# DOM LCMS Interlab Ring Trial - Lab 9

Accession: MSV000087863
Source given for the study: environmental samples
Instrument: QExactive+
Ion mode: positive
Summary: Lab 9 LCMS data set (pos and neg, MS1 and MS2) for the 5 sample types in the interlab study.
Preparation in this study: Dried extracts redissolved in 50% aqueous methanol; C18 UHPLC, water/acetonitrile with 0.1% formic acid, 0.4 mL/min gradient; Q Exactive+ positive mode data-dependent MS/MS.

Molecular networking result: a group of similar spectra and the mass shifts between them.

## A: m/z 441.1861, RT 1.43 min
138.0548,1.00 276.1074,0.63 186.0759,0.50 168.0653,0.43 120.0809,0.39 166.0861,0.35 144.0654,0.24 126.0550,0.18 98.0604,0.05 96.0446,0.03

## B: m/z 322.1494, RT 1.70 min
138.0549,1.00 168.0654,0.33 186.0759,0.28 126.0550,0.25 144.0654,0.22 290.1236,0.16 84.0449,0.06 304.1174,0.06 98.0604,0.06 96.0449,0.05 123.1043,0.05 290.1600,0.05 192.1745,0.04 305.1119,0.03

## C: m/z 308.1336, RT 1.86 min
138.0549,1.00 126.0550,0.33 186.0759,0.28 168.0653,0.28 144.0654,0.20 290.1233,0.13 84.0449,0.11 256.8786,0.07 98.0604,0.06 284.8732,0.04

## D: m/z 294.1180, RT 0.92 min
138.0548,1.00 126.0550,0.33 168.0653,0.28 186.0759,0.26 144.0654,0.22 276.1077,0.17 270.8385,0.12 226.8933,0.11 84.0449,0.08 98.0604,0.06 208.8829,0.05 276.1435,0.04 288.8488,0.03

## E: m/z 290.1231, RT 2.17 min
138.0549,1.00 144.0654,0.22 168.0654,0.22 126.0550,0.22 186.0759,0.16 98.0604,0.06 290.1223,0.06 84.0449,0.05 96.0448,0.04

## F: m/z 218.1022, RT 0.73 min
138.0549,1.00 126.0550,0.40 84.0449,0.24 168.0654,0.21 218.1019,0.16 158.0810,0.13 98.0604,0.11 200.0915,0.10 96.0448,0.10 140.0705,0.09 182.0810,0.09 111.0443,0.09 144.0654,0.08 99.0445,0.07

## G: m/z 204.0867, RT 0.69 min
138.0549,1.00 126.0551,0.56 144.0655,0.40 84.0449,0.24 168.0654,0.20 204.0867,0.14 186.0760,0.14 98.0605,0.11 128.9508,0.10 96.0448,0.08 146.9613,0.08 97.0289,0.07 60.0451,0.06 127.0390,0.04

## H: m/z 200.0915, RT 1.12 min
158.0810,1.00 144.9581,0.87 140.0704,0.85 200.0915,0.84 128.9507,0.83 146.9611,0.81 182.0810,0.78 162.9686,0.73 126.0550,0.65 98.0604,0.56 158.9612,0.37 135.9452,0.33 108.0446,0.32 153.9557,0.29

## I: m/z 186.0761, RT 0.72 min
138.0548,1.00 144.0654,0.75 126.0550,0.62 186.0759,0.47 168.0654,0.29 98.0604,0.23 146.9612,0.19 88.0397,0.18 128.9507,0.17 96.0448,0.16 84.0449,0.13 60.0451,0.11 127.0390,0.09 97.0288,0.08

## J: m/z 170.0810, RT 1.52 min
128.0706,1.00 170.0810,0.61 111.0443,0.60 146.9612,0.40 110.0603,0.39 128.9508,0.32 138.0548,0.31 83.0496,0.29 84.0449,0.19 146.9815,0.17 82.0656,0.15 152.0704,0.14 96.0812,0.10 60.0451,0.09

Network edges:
G = I +H2O (18.0106)
E = G +C4H6O2 (86.0364)
F = G +CH2 (14.0155)
C = G +C4H8O3 (104.0469)
D = G +C3H6O3 (90.0312)
I = J +O (15.9951)
H = I +CH2 (14.0154)
B = E +CH4O (32.0263)
A = E +C8H9NO2 (151.0630)

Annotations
G: N-acetylglucosamine, C8H15NO6, [M+H-H2O]+, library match (level 2). SMILES CC(O)=NC1C(O)OC(CO)C(O)C1O The spectrum does not separate it from N-Acetyl-D-Mannosamine (CC(=O)NC(C=O)C(O)C(O)C(O)CO). Class: Organic oxygen compounds / Organooxygen compounds.
I: The ion is C8H12NO4+.
E: The ion is C12H20NO7+. Class: Organooxygen compounds. Confidence 1.00.
F: The ion is C9H16NO5+. Possibly formed in the source.
C: C12H22NO8+; most likely C12H21NO8 as [M+H]+. No structure assigned. Class: Organooxygen compounds. Confidence 0.98.
D: Assigned ions: 138.0548 C7H8NO2+, 126.0550 C6H8NO2+. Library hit: N-Acetylmuramic Acid; C11H19NO8; [M+H]+; N(C(C)=O)C1C(O)OC(CO)C(O)C1OC(C)C(=O)O. Isomers are not excluded. Belongs to Organooxygen compounds.
J: The ion is C8H12NO3+. Confidence 1.00.
H: Fragments: 182.0810 C9H12NO3+, 158.0810 C7H12NO3+, 140.0704 C7H10NO2+, 126.0550 C6H8NO2+, 108.0446 C6H6NO+, 98.0604 C5H8NO+. The ion is C9H14NO4+. Possibly formed in the source. Confidence 1.00.
B: C13H24NO8+; most likely C13H23NO8 as [M+H]+. No structure assigned. Class: Organooxygen compounds.
A: C20H29N2O9+; most likely C20H28N2O9 as [M+H]+. No structure assigned.
